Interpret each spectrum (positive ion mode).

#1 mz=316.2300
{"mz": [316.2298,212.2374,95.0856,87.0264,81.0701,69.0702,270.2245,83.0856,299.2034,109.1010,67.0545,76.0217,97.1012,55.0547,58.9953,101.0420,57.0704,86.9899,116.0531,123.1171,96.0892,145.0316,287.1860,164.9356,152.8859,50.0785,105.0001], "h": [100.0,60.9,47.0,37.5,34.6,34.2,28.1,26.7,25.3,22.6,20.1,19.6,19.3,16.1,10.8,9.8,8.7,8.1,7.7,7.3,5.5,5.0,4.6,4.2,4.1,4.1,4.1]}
Likely formula C17H33NO2S ([M+H]+, ion C17H34NO2S+). Class: Carboxylic acids and derivatives. (p = 0.97). Eluted at 6.2 min.
Structure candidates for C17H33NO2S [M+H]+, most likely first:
  2-tridecyl-1,3-thiazolidine-4-carboxylic acid, CCCCCCCCCCCCCC1NC(C(=O)O)CS1, p=42%
  none of these, p=58%
Assigned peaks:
  316.2298: C17H34NO2S+ precursor
  299.2034: C17H31O2S+
  270.2245: C16H32NS+
  212.2374: C14H30N+
  145.0316: C6H9O2S+
  123.1171: C9H15+
  116.0531: C5H10NS+
  109.1010: C8H13+
  105.0001: C3H5O2S+
  101.0420: C5H9S+
  97.1012: C7H13+
  95.0856: C7H11+
  87.0264: C4H7S+
  86.9899: C3H3OS+
  83.0856: C6H11+
  81.0701: C6H9+
  76.0217: C2H6NS+
  69.0702: C5H9+
  67.0545: C5H7+
  58.9953: C2H3S+
  57.0704: C4H9+
  55.0547: C4H7+

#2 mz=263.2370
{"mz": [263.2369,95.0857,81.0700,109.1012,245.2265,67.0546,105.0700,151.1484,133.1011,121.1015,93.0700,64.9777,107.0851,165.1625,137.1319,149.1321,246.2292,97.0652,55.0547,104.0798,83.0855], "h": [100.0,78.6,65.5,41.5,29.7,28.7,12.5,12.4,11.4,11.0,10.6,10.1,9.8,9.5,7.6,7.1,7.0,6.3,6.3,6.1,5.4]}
Ion formula C18H31O+; adduct and structure open. Class: Fatty Acyls. (p = 1.00). Eluted at 6.5 min.
Assigned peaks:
  263.2369: C18H31O+ precursor
  245.2265: C18H29+
  151.1484: C11H19+
  149.1321: C11H17+
  137.1319: C10H17+
  133.1011: C10H13+
  121.1015: C9H13+
  109.1012: C8H13+
  107.0851: C8H11+
  105.0700: C8H9+
  97.0652: C6H9O+
  95.0857: C7H11+
  93.0700: C7H9+
  83.0855: C6H11+
  81.0700: C6H9+
  67.0546: C5H7+
  55.0547: C4H7+

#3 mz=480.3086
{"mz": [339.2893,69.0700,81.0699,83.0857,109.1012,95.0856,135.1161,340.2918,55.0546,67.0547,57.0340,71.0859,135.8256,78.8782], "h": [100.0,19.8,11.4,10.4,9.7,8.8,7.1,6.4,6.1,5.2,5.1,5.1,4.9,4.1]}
Level 3: LPE 18:1 | C23H46NO7P | [M+H]+. Eluted at 6.2 min.
Assigned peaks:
  339.2893: C21H39O3+
  135.1161: C10H15+
  109.1012: C8H13+
  95.0856: C7H11+
  83.0857: C6H11+
  81.0699: C6H9+
  71.0859: C5H11+
  69.0700: C5H9+
  67.0547: C5H7+
  57.0340: C3H5O+
  55.0546: C4H7+

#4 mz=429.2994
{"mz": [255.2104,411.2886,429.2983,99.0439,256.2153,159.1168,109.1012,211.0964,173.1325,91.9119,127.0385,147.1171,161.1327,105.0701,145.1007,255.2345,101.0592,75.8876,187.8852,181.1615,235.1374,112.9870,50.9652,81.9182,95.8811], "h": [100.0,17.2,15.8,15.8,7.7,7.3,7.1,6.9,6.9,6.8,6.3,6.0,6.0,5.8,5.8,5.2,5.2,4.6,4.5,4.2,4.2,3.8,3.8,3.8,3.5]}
Ion formula C27H41O4+; adduct and structure open. (p = 1.00). Eluted at 5.4 min.
Assigned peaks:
  429.2983: C27H41O4+ precursor
  411.2886: C27H39O3+
  255.2104: C19H27+
  211.0964: C11H15O4+
  173.1325: C13H17+
  161.1327: C12H17+
  159.1168: C12H15+
  147.1171: C11H15+
  145.1007: C11H13+
  127.0385: C6H7O3+
  109.1012: C8H13+
  105.0701: C8H9+
  101.0592: C5H9O2+
  99.0439: C5H7O2+

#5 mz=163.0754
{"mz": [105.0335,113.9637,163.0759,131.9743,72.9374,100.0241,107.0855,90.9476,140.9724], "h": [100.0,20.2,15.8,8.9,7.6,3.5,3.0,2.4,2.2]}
Ion formula C10H11O2+; adduct and structure open. (p = 0.92). Eluted at 6.5 min.
Structure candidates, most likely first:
  Benzoylacetone, CC(=O)CC(=O)c1ccccc1 as [M+H]+, p=30%
  Allyl benzoate, C=CCOC(=O)c1ccccc1 as [M+H]+, p=6%
  2-hydroxypropyl benzoate, CC(O)COC(=O)c1ccccc1 as [M+H-H2O]+, p=5%
  3-hydroxypropyl benzoate, O=C(OCCCO)c1ccccc1 as [M+H-H2O]+, p=3%
  none of these, p=56%
Assigned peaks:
  163.0759: C10H11O2+ precursor
  105.0335: C7H5O+

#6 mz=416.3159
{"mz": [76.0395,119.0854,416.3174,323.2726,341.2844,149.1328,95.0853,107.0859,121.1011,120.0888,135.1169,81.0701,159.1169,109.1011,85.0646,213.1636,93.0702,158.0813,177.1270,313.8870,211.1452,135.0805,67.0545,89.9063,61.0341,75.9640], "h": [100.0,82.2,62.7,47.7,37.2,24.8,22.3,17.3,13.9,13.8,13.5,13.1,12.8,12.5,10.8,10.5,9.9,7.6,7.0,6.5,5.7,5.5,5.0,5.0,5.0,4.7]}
Ion formula C26H42NO3+; adduct and structure open. (p = 1.00). Eluted at 5.9 min.
Assigned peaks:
  416.3174: C26H42NO3+ precursor
  341.2844: C24H37O+
  323.2726: C24H35+
  213.1636: C16H21+
  177.1270: C12H17O+
  159.1169: C12H15+
  158.0813: C7H12NO3+
  149.1328: C11H17+
  135.1169: C10H15+
  135.0805: C9H11O+
  121.1011: C9H13+
  119.0854: C9H11+
  109.1011: C8H13+
  107.0859: C8H11+
  95.0853: C7H11+
  93.0702: C7H9+
  85.0646: C5H9O+
  81.0701: C6H9+
  76.0395: C2H6NO2+
  67.0545: C5H7+

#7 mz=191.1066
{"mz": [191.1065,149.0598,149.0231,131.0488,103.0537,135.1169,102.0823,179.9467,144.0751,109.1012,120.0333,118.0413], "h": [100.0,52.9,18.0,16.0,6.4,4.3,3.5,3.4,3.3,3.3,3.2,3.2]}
Ion formula C12H15O2+; adduct and structure open. (p = 1.00). Eluted at 5.2 min.
Structure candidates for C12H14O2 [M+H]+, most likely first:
  Propyl cinnamate, CCCOC(=O)C=Cc1ccccc1, p=45%
  Isopropyl cinnamate, CC(C)OC(=O)C=Cc1ccccc1, p=20%
  none of these, p=35%
Assigned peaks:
  191.1065: C12H15O2+ precursor
  149.0598: C9H9O2+
  135.1169: C10H15+
  131.0488: C9H7O+
  109.1012: C8H13+
  103.0537: C8H7+

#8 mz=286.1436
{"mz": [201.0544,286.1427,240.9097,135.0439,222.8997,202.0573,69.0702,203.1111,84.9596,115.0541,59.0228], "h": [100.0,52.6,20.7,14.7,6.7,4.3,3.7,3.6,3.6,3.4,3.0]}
Ion formula C17H20NO3+; adduct and structure open. Class: Benzodioxoles. (p = 0.99). Eluted at 5.3 min.
Assigned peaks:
  286.1427: C17H20NO3+ precursor
  201.0544: C12H9O3+
  135.0439: C8H7O2+

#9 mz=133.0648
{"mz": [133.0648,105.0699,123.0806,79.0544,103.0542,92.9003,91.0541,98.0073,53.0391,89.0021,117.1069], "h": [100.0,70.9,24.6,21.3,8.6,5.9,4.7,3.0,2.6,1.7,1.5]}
Ion formula C9H9O+; adduct and structure open. Class: Benzene and substituted derivatives. (p = 1.00). Eluted at 6.3 min.
Assigned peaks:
  133.0648: C9H9O+ precursor
  105.0699: C8H9+
  103.0542: C8H7+
  91.0541: C7H7+
  79.0544: C6H7+

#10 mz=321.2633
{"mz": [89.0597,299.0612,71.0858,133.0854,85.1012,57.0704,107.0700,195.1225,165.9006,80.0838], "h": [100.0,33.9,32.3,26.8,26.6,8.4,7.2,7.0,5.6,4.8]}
Likely formula C17H36O5 ([M+H]+, ion C17H37O5+). Class: Organooxygen compounds. (p = 0.98). Eluted at 5.9 min.
Structure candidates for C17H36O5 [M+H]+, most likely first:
  2-[2-[2-(2-nonoxyethoxy)ethoxy]ethoxy]ethanol, CCCCCCCCCOCCOCCOCCOCCO, p=30%
  2-[2-[2-[2-(7-methyloctoxy)ethoxy]ethoxy]ethoxy]ethanol, CC(C)CCCCCCOCCOCCOCCOCCO, p=4%
  none of these, p=66%
Assigned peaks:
  195.1225: C8H19O5+
  107.0700: C4H11O3+
  85.1012: C6H13+
  71.0858: C5H11+
  57.0704: C4H9+

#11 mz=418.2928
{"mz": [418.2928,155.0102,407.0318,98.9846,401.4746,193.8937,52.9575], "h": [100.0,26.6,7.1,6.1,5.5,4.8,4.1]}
No confident match or formula. Eluted at 6.5 min.

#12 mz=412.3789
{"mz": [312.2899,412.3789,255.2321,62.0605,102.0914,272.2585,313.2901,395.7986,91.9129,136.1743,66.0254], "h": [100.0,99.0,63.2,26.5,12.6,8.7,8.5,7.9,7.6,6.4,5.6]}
Likely formula C25H49NO3 ([M+H]+, ion C25H50NO3+). (p = 0.86). Eluted at 6.4 min.
Structure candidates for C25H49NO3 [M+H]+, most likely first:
  CCCCCCCCCCCCCC(=O)OCCN1C(C)(C)CC(O)CC1(C)C (in silico), p=18%
  none of these, p=82%
Assigned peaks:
  412.3789: C25H50NO3+ precursor
  313.2901: C23H37+
  312.2899: C19H38NO2+
  272.2585: C16H34NO2+
  255.2321: C16H31O2+
  102.0914: C5H12NO+
  62.0605: C2H8NO+

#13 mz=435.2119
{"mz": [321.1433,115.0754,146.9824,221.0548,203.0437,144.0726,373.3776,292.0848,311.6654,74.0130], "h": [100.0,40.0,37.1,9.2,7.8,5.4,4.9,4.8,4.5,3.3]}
Likely formula C18H37O8P ([M+Na]+, ion C18H37NaO8P+). Class: Organic phosphoric acids and derivatives. (p = 0.98). Eluted at 6.2 min.
Structure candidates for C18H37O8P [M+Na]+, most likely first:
  bis(2-butoxyethyl) 2-(4-oxobutoxy)ethyl phosphate, CCCCOCCOP(=O)(OCCOCCCC)OCCOCCCC=O, p=11%
  CCCCOCCOP(=O)(OCCOCCCC)OCCOC(=O)CCC (in silico), p=8%
  CCCCOCCOP(=O)(OCCOCCCC)OCCOC(=O)C(C)C (in silico), p=3%
  none of these, p=78%
Assigned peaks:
  321.1433: C12H27NaO6P+
  221.0548: C6H15NaO5P+
  203.0437: C6H13NaO4P+
  146.9824: C2H5NaO4P+
  115.0754: C6H11O2+

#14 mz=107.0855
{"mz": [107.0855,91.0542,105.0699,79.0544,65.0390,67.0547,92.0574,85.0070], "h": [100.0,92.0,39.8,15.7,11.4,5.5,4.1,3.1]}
Ion formula C8H11+; adduct and structure open. (p = 1.00). Eluted at 5.5 min.
Assigned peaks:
  107.0855: C8H11+ precursor
  91.0542: C7H7+
  79.0544: C6H7+
  67.0547: C5H7+
  65.0390: C5H5+

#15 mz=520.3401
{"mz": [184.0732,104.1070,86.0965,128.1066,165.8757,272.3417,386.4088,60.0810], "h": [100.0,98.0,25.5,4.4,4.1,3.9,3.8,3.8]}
Lipid: LPC 18:2 (C26H50NO7P, [M+H]+). Eluted at 6.0 min.
Assigned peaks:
  184.0732: C5H15NO4P+
  128.1066: C7H14NO+
  104.1070: C5H14NO+
  86.0965: C5H12N+

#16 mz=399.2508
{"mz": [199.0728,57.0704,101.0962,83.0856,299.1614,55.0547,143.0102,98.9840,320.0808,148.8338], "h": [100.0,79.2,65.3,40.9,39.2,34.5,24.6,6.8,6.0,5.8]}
Tri(butoxyethyl)phosphate, CCCCOCCOP(=O)(OCCOCCCC)OCCOCCCC; C18H39O7P, [M+H]+. No standard was run. Class: Organic phosphoric acids and derivatives. (p = 0.97). Eluted at 6.5 min.
Structure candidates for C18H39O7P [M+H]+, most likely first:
  Tri(butoxyethyl)phosphate, CCCCOCCOP(=O)(OCCOCCCC)OCCOCCCC, p=97%
  none of these, p=3%
Assigned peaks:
  299.1614: C12H28O6P+ (*OP(=O)(OCCOCCCC)OCCOCCCC)
  199.0728: C6H16O5P+
  143.0102: C2H8O5P+
  101.0962: C6H13O+ (*CCOCCCC)
  98.9840: H4O4P+
  83.0856: C6H11+
  57.0704: C4H9+ (*CCCC)
  55.0547: C4H7+

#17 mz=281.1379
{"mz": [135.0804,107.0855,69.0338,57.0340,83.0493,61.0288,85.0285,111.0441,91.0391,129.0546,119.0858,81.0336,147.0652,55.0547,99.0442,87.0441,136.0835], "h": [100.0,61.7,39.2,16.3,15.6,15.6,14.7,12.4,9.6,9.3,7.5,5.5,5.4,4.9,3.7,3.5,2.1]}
Ion formula C15H21O5+; adduct and structure open. (p = 1.00). Eluted at 5.6 min.
Structure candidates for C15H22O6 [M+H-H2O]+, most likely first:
  Cc1ccc(C2OC(CO)C(O)C(C(O)CO)O2)cc1C, p=27%
  Cc1ccc(C2OCC(O)C(C(O)C(O)CO)O2)cc1C, p=9%
  Cc1ccc(C2OCC(O)C(C(O)C(O)CO)O2)c(C)c1, p=7%
  none of these, p=57%
Assigned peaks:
  147.0652: C6H11O4+
  135.0804: C9H11O+
  129.0546: C6H9O3+
  119.0858: C9H11+
  111.0441: C6H7O2+
  107.0855: C8H11+
  91.0391: C3H7O3+
  85.0285: C4H5O2+
  83.0493: C5H7O+
  81.0336: C5H5O+
  69.0338: C4H5O+
  61.0288: C2H5O2+
  57.0340: C3H5O+
  55.0547: C4H7+

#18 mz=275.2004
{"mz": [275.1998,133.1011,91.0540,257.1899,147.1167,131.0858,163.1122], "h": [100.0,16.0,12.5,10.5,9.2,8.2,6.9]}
Ion formula C18H27O2+; adduct and structure open. (p = 1.00). Eluted at 5.9 min.
Assigned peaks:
  275.1998: C18H27O2+ precursor
  257.1899: C18H25O+
  163.1122: C11H15O+
  147.1167: C11H15+
  133.1011: C10H13+
  131.0858: C10H11+
  91.0540: C7H7+

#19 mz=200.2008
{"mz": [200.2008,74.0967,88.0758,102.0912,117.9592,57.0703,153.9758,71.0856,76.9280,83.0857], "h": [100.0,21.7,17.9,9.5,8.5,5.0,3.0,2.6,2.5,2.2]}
Likely formula C12H25NO ([M+H]+, ion C12H26NO+). (p = 0.98). Eluted at 6.0 min.
Structure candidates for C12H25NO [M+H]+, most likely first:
  Dodecanamide, CCCCCCCCCCCC(N)=O, p=27%
  4-octylmorpholine, CCCCCCCCN1CCOCC1, p=6%
  none of these, p=67%
Assigned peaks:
  200.2008: C12H26NO+ precursor
  102.0912: C5H12NO+
  88.0758: C4H10NO+
  83.0857: C6H11+
  74.0967: C4H12N+
  71.0856: C5H11+
  57.0703: C4H9+

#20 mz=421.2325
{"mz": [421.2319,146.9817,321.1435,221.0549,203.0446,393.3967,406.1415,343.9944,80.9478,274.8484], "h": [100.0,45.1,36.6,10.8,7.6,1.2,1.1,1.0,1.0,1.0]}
Likely formula C18H39O7P ([M+Na]+, ion C18H39NaO7P+). Class: Organic phosphoric acids and derivatives. (p = 1.00). Eluted at 6.5 min.
Structure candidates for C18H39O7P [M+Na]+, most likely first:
  Tri(butoxyethyl)phosphate, CCCCOCCOP(=O)(OCCOCCCC)OCCOCCCC, p=17%
  none of these, p=83%
Assigned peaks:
  421.2319: C18H39NaO7P+ precursor
  321.1435: C12H27NaO6P+
  221.0549: C6H15NaO5P+
  203.0446: C6H13NaO4P+
  146.9817: C2H5NaO4P+

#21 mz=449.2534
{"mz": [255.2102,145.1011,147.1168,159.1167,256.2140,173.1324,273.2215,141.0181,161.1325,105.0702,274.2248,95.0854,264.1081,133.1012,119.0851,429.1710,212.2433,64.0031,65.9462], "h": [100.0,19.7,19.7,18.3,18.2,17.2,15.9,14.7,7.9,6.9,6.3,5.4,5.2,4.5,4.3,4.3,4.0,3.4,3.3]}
Ion formula C25H37O7+; adduct and structure open. (p = 0.99). Eluted at 5.4 min.
Structure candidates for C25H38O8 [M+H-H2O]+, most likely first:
  Androsterone glucuronide, CC12CCC3C(CCC4CC(OC5OC(C(=O)O)C(O)C(O)C5O)CCC43C)C1CCC2=O, p=30%
  5alpha-dihydrotestosterone 17-O-(beta-glucuronate), CC12CCC(=O)CC1CCC1C2CCC2(C)C(OC3OC(C(=O)O)C(O)C(O)C3O)CCC12, p=12%
  none of these, p=58%
Assigned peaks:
  273.2215: C19H29O+
  255.2102: C19H27+
  173.1324: C13H17+
  161.1325: C12H17+
  159.1167: C12H15+
  147.1168: C11H15+
  145.1011: C11H13+
  141.0181: C6H5O4+
  133.1012: C10H13+
  119.0851: C9H11+
  105.0702: C8H9+
  95.0854: C7H11+

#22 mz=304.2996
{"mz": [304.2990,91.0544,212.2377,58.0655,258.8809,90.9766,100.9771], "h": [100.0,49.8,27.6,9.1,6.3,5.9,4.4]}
Benzododecinium, CCCCCCCCCCCC[N+](C)(C)Cc1ccccc1 or a close isomer (C21H38N, [M]+). Class: Benzene and substituted derivatives. (p = 0.95). Eluted at 6.3 min.
Structure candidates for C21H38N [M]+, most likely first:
  Benzododecinium, CCCCCCCCCCCC[N+](C)(C)Cc1ccccc1, p=95%
  none of these, p=5%
Assigned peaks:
  304.2990: C21H38N+ precursor
  212.2377: C14H30N+
  91.0544: C7H7+
  58.0655: C3H8N+

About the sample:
Organism or sample type: Homo sapiens
Acquired on: Q Exactive
Study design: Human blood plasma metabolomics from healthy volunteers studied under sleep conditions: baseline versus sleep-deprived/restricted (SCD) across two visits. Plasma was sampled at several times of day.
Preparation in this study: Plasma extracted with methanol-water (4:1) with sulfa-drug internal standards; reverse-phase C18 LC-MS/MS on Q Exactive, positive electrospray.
Sample: sampling clock time: 11:15; material: blood plasma; method: C18 positive mode Q Exactive; extract: methanol-water (4:1); clinical group: sleep deprivation; time: Visit2
Data set: ONR Primary - Human-Plasma
